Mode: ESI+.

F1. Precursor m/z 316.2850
strong (>30%): 298.2743 [C18H36NO2+ (loss of H2O)] 299.2583 [C18H35O3+ (loss of NH3)] 245.2264 [C18H29+ (loss of H9NO3)] 263.2367 [C18H31O+ (loss of 2 H2O + NH3)] 95.0860 [C7H11+] 83.0861 [C6H11+] 97.1017 [C7H13+] 81.0705 [C6H9+] 280.2636 [C18H34NO+ (loss of 2 H2O)] 69.0706 [C5H9+] 109.1016 [C8H13+] 71.0862 [C5H11+]
medium (5-30%): 111.1172 [C8H15+] 281.2477 [C18H33O2+ (loss of H2O + NH3)] 57.0707 [C4H9+] 123.1172 [C9H15+] 155.1434 [C10H19O+] 141.1273 [C9H17O+] 133.1015 [C10H13+] 147.1167 [C11H15+] 67.0550 [C5H7+] 161.1326 [C12H17+] 121.1014 [C9H13+] 137.1326 [C10H17+] 179.1431 163.1476 [C12H19+] 125.1332 [C9H17+] 165.1275 [C11H17O+]
Result: Composition C18H38NO3+; not identified further. Confidence 1.00. It comes off at 23.9 min.

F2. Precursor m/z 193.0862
strong (>30%): 193.0860 [C11H13O3+ (precursor)] 162.0676 [C10H10O2+•] 133.0649 [C9H9O+ (loss of C2H4O2)] 59.0499 [C3H7O+] 107.9603 161.0598 [C10H9O2+ (loss of CH4O)] 165.0911 [C10H13O2+ (loss of CO)]
medium (5-30%): 151.9496 169.9601 129.0206 150.0676 [C9H10O2+•] 105.0703 [C8H9+ (loss of C3H4O3)] 178.0623 [C10H10O3+•] 169.9746 115.0546 [C9H7+ (loss of C2H6O3)] 128.0193 87.0446 [C4H7O2+] 135.0805 [C9H11O+ (loss of C2H2O2)] 137.0598 [C8H9O2+ (loss of C3H4O)] 147.0443 [C9H7O2+ (loss of C2H6O)]
weak (<5%): 147.0309 163.0749 91.0548 117.0914 103.0544 57.0343 179.0699 118.0415
Result: Composition C11H13O3+; not identified further. Confidence 1.00. It comes off at 24.0 min.

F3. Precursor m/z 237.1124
strong (>30%): 195.1018 [C11H15O3+ (loss of C2H2O)]
medium (5-30%): 179.0705 [C10H11O3+ (loss of C3H6O)] 180.0782 [C10H12O3+•] 163.0755 [C10H11O2+ (loss of C3H6O2)] 237.1123 [C13H17O4+ (precursor)] 177.0912 [C11H13O2+ (loss of C2H4O2)] 219.1019 [C13H15O3+ (loss of H2O)] 222.0890 167.0707 [C9H11O3+ (loss of C4H6O)]
weak (<5%): 135.0807 [C9H11O+] 121.0651 [C8H9O+] 151.0757 154.0626 146.0725 172.9778 191.1068 196.0732 207.0656 137.0601
Result: Composition C13H17O4+; not identified further. Confidence 1.00. It comes off at 24.0 min.

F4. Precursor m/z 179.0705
strong (>30%): 151.0755 [C9H11O2+ (loss of CO)] 179.0711 [C10H11O3+ (precursor)] 119.0495 [C8H7O+ (loss of C2H4O2)] 147.0442 [C9H7O2+ (loss of CH4O)]
medium (5-30%): 123.0443 [C7H7O2+ (loss of C3H4O)] 91.0549 [C7H7+ (loss of C3H4O3)] 128.9514 136.0520 [C8H8O2+•] 164.0835 109.0651 [C7H9O+ (loss of C3H2O2)] 146.9614 59.0500 [C3H7O+] 73.0292 [C3H5O2+] 147.0808 121.0651 [C8H9O+ (loss of C2H2O2)] 137.0599 [C8H9O2+ (loss of C2H2O)]
weak (<5%): 123.0809 [C8H11O+ (loss of C2O2)] 138.0676 105.0704 [C8H9+ (loss of C2H2O3)] 169.9774 94.0418 110.0367 155.9752 133.0652 148.0520 148.0887 93.0704 103.0756
Result: Composition C10H11O3+; not identified further. Confidence 1.00. May be an in-source fragment of F3. It comes off at 24.0 min.

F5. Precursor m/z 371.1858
strong (>30%): 330.1463 [C19H22O5+•] 371.1857 [C22H27O5+ (precursor)] 233.1174 [C14H17O3+] 193.0862 [C11H13O3+] 151.0755 [C9H11O2+]
medium (5-30%): 165.0913 [C10H13O2+] 167.0705 [C9H11O3+] 217.1223 [C14H17O2+] 192.0783 [C11H12O3+•] 218.0943 [C13H14O3+•] 315.1231 [C18H19O5+ (loss of C4H8)] 179.1070 [C11H15O2+] 177.0910 [C11H13O2+] 202.0989 [C13H14O2+•] 161.0598 [C10H9O2+] 179.0707 [C10H11O3+] 191.1065 [C12H15O2+] 176.0834 162.0677 339.1602 [C21H23O4+ (loss of CH4O)] 181.0860 [C10H13O3+] 194.0939 283.0958
weak (<5%): 205.1220 [C13H17O2+] 311.0522 311.1646 [C20H23O3+ (loss of C2H4O2)] 203.1068 [C13H15O2+] 133.0649 [C9H9O+]
Result: Composition C22H27O5+; not identified further. Confidence 1.00. It comes off at 24.0 min.

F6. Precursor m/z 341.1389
strong (>30%): 163.0754 [C10H11O2+] 151.0755 [C9H11O2+] 217.1226 [C14H17O2+] 137.0599 [C8H9O2+]
medium (5-30%): 341.1377 [C20H21O5+ (precursor)] 165.0549 [C9H9O3+] 165.0911 [C10H13O2+] 203.1072 [C13H15O2+] 177.0545 [C10H9O3+] 133.0285 [C8H5O2+] 133.0648 [C9H9O+]
weak (<5%): 202.0989 80.9484 135.0442 179.1060 171.0797 323.1289 201.0917 153.0540 188.0832 105.0703 133.0858 187.9650
Result: Composition C20H21O5+; not identified further. Confidence 1.00. It comes off at 24.1 min.

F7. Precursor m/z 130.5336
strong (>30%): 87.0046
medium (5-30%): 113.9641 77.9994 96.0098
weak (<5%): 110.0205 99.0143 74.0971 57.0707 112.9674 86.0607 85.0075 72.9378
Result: No annotation. It comes off at 24.2 min.

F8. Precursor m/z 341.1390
strong (>30%): 163.0754 [C10H11O2+] 341.1381 [C20H21O5+ (precursor)]
medium (5-30%): 165.0547 [C9H9O3+] 137.0596 [C8H9O2+] 151.0751 [C9H11O2+] 133.0285 [C8H5O2+] 135.0440 [C8H7O2+] 177.0547 [C10H9O3+]
weak (<5%): 80.9485 217.1226 [C14H17O2+] 133.0651 165.0911 153.0546 133.9584 105.0700 177.0915 133.9279 133.9372 60.0564 300.0979 275.2778 171.0808
Result: Composition C20H21O5+; not identified further. Confidence 1.00. It comes off at 24.2 min.

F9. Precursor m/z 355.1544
strong (>30%): 167.0703 [C9H11O3+] 149.0598 [C9H9O2+]
medium (5-30%): 201.0912 [C13H13O2+] 125.0603 [C7H9O2+] 181.0861 [C10H13O3+] 355.1538 [C21H23O5+ (precursor)] 135.0444 [C8H7O2+] 103.0758 [C5H11O2+] 323.1287 [C20H19O4+ (loss of CH4O)] 165.0548 [C9H9O3+] 175.0757 [C11H11O2+] 149.0233 [C8H5O3+]
weak (<5%): 173.0595 [C11H9O2+] 308.8995 187.0754 [C12H11O2+] 193.0865 [C11H13O3+] 137.0596 171.0805 104.0795 205.0857 233.1174 267.9280 145.0654 97.0650 151.0754 133.9407 263.1057 90.9773
Result: Composition C21H23O5+; not identified further. Confidence 1.00. It comes off at 24.4 min.

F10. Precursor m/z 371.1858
strong (>30%): 371.1856 [C22H27O5+ (precursor)] 218.0939 [C13H14O3+•] 233.1174 [C14H17O3+] 151.0755 [C9H11O2+] 177.0907 [C11H13O2+] 165.0911 [C10H13O2+]
medium (5-30%): 193.0862 [C11H13O3+] 330.1477 [C19H22O5+•] 202.0982 207.1020 [C12H15O3+] 162.0672 [C10H10O2+•] 167.0701 [C9H11O3+] 191.1070 [C12H15O2+] 356.1628 [C21H24O5+•] 121.0650 [C8H9O+] 194.0947 [C11H14O3+•] 217.1220 [C14H17O2+] 192.0781 176.0829
weak (<5%): 201.0912 [C13H13O2+] 315.1233 [C18H19O5+ (loss of C4H8)] 340.1664 133.9388 268.2638 203.1053 339.1608 205.0858 [C12H13O3+] 133.9293
Result: Composition C22H27O5+; not identified further. Confidence 0.99. It comes off at 24.4 min.
Structure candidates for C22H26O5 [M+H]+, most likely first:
  C=CCc1cc2c(c(OC)c1OC)OC(c1ccc(OC)c(OC)c1)C2C, p=0.16
  none of these, p=0.84

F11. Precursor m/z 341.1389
strong (>30%): 163.0754 [C10H11O2+] 231.1017 [C14H15O3+] 135.0442 [C8H7O2+] 341.1385 [C20H21O5+ (precursor)] 111.0444 [C6H7O2+] 165.0547 [C9H9O3+]
medium (5-30%): 69.0342 [C4H5O+] 179.0704 [C10H11O3+] 68.9979 [C3HO2+] 137.0599 [C8H9O2+] 229.0857 [C14H13O3+] 257.0808 [C15H13O4+ (loss of C5H8O)] 149.0595 [C9H9O2+] 133.0289 [C8H5O2+] 177.0548 [C10H9O3+] 299.0910 80.9484 151.0752 [C9H11O2+] 135.0808 [C9H11O+] 241.0860 [C15H13O3+] 239.0706 [C15H11O3+]
weak (<5%): 155.0343 [C7H7O4+] 273.1116 133.0647 323.1270 216.0778 219.1017 309.1116
Result: Composition C20H21O5+; not identified further. Confidence 1.00. It comes off at 24.5 min.

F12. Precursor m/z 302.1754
strong (>30%): 187.0756 [C12H11O2+] 229.0861 [C14H13O3+ (loss of C4H11N)]
medium (5-30%): 74.0971 [C4H12N+] 81.0705 [C6H9+] 302.1747 [C18H24NO3+ (precursor)] 185.0599 [C12H9O2+] 180.1384 [C11H18NO+] 201.0912 [C13H13O2+] 173.0599 [C11H9O2+] 157.0648 [C11H9O+] 211.0755 57.0707 [C4H9+] 128.1074 [C7H14NO+] 237.9086
weak (<5%): 135.0440 [C8H7O2+] 199.0751 171.0807 267.1952 129.0701 240.2683 181.0645 249.1857 80.9484
Result: Likely formula C18H23NO3 ([M+H]+, ion C18H24NO3+). Class: Benzodioxoles. Confidence 0.94. It comes off at 24.5 min.

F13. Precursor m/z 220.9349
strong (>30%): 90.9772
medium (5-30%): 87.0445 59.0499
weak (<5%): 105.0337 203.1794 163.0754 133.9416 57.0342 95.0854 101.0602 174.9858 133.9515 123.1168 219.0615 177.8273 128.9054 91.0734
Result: Unknown. It comes off at 24.6 min.

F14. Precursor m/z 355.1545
strong (>30%): 314.1151 [C18H18O5+•]
medium (5-30%): 149.0598 [C9H9O2+] 323.1283 [C20H19O4+ (loss of CH4O)] 355.1536 [C21H23O5+ (precursor)] 193.0861 [C11H13O3+] 135.0443 [C8H7O2+] 181.0860 [C10H13O3+] 233.1171 [C14H17O3+] 299.0915 [C17H15O5+ (loss of C4H8)] 103.0759 [C5H11O2+] 201.0910 [C13H13O2+] 282.0891 267.0659 [C16H11O4+ (loss of C5H12O)] 165.0543 [C9H9O3+]
weak (<5%): 167.0706 [C9H11O3+] 163.0759 [C10H11O2+] 149.0238 [C8H5O3+] 179.0700 161.0596 218.0941 104.0791 192.0786 308.9002 151.0753 283.0971 147.0438 313.1070 133.0650
Result: Composition C21H23O5+; not identified further. Confidence 1.00. It comes off at 24.6 min.

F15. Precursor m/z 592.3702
strong (>30%): 387.2381 [C20H35O7+] 227.1282 [C12H19O4+] 189.1122 [C9H17O4+] 369.2275 [C20H33O6+] 557.3319 [C29H49O10+ (loss of H2O + NH3)] 539.3232 [C29H47O9+ (loss of 2 H2O + NH3)] 125.0964 [C8H13O+] 415.2330 [C21H35O8+]
medium (5-30%): 171.1019 [C9H15O3+] 397.2220 97.1016 [C7H13+] 245.1388 [C12H21O5+] 430.3258 175.0961 [C8H15O4+] 380.6770 221.9280 203.1287 [C10H19O4+] 107.0855 [C8H11+]
Result: Likely formula C29H50O11 ([M+NH4]+, ion C29H54NO11+). Confidence 0.96. It comes off at 24.6 min.

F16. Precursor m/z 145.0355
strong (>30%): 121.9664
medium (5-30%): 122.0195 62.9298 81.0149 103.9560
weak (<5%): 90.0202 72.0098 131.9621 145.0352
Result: No confident match or formula. It comes off at 24.6 min.

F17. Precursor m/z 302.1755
strong (>30%): 131.0493 [C9H7O+] 161.0598 [C10H9O2+] 302.1751 [C18H24NO3+ (precursor)] 135.0442 [C8H7O2+]
medium (5-30%): 81.0705 [C6H9+] 201.0909 [C13H13O2+] 203.1067 [C13H15O2+ (loss of C5H9NO)] 74.0971 [C4H12N+] 57.0707 [C4H9+] 229.0858 [C14H13O3+ (loss of C4H11N)] 103.0546 [C8H7+] 180.1385 [C11H18NO+] 173.0962 [C12H13O+]
weak (<5%): 187.0761 [C12H11O2+] 237.9083 107.0497 86.0970 79.0548 171.0803 173.0591 149.0232
Result: Likely formula C18H23NO3 ([M+H]+, ion C18H24NO3+). Class: Benzodioxoles. Confidence 0.84. It comes off at 24.7 min.
Structure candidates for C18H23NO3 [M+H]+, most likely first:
  7-(1,3-benzodioxol-5-yl)-N-isobutyl-2,6-heptadienamide, CC(C)CNC(=O)C=CCCC=Cc1ccc2c(c1)OCO2, p=0.30
  none of these, p=0.70

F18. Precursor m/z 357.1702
strong (>30%): 316.1308 [C18H20O5+•] 193.0862 [C11H13O3+]
medium (5-30%): 179.0705 [C10H11O3+] 357.1695 [C21H25O5+ (precursor)] 179.1070 [C11H15O2+] 165.0912 [C10H13O2+] 161.0598 [C10H9O2+] 301.1074 [C17H17O5+ (loss of C4H8)] 137.0597 [C8H9O2+] 167.0705 [C9H11O3+] 151.0755 [C9H11O2+] 90.9773 220.9343 288.9230 178.0990 133.0649 [C9H9O+] 162.0678
weak (<5%): 269.0809 [C16H13O4+ (loss of C5H12O)] 192.0774 233.1173 163.0754 203.1073 165.0542 178.0626 191.1062 123.0443 177.0549 181.0867
Result: Composition C21H25O5+; not identified further. Confidence 1.00. It comes off at 24.7 min.

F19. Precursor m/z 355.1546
strong (>30%): 135.0442 [C8H7O2+] 151.0753 [C9H11O2+] 355.1542 [C21H23O5+ (precursor)] 337.1428 167.0705 [C9H11O3+] 323.1284 [C20H19O4+ (loss of CH4O)] 165.0549 [C9H9O3+] 203.1066 [C13H15O2+] 149.0236 [C8H5O3+] 163.0757 [C10H11O2+] 149.0597 [C9H9O2+]
medium (5-30%): 103.0757 [C5H11O2+] 187.0757 [C12H11O2+] 201.0914 [C13H13O2+] 179.0714 [C10H11O3+] 295.0961 [C18H15O4+ (loss of C3H8O)] 314.1147 [C18H18O5+•] 215.1062 [C14H15O2+] 60.0564 205.1231 [C13H17O2+] 151.0389 [C8H7O3+] 282.0889 [C17H14O4+•] 189.0912 [C12H13O2+] 308.9005 307.1339 [C20H19O3+ (loss of CH4O2)] 313.1078 [C18H17O5+ (loss of C3H6)] 157.0647 [C11H9O+]
weak (<5%): 177.0907 [C11H13O2+]
Result: Composition C21H23O5+; not identified further. Confidence 1.00. It comes off at 24.7 min.

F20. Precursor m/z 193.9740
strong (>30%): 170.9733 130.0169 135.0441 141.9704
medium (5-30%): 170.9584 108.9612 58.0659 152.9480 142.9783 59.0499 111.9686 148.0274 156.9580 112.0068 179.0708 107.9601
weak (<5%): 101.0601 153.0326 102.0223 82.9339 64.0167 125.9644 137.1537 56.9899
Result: No annotation. It comes off at 24.7 min.

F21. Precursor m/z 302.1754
strong (>30%): 161.0598 [C10H9O2+] 131.0493 [C9H7O+] 302.1751 [C18H24NO3+ (precursor)] 135.0444 [C8H7O2+]
medium (5-30%): 81.0705 [C6H9+] 201.0916 [C13H13O2+] 203.1067 [C13H15O2+ (loss of C5H9NO)] 237.9082 74.0971 [C4H12N+] 57.0707 [C4H9+] 229.0860 [C14H13O3+ (loss of C4H11N)]
weak (<5%): 103.0549 173.0961 261.1092 180.1397 173.0602 80.9482 219.8972 113.0602 131.0697 167.1307 187.0757 267.1956 224.8991 67.0550 211.0739 62.0331
Result: Likely formula C18H23NO3 ([M+H]+, ion C18H24NO3+). Class: Benzodioxoles. Confidence 0.84. It comes off at 24.9 min.
Structure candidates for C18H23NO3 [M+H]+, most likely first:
  7-(1,3-benzodioxol-5-yl)-N-isobutyl-2,6-heptadienamide, CC(C)CNC(=O)C=CCCC=Cc1ccc2c(c1)OCO2, p=0.30
  none of these, p=0.70

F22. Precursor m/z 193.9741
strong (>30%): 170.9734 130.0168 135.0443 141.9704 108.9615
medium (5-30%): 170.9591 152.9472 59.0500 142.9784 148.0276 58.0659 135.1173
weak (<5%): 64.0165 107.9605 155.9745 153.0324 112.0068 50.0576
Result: No confident match or formula. It comes off at 24.9 min.

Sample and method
Sample origin: Piper nigrum
MS platform: Q Exactive
Material: leaf
Title: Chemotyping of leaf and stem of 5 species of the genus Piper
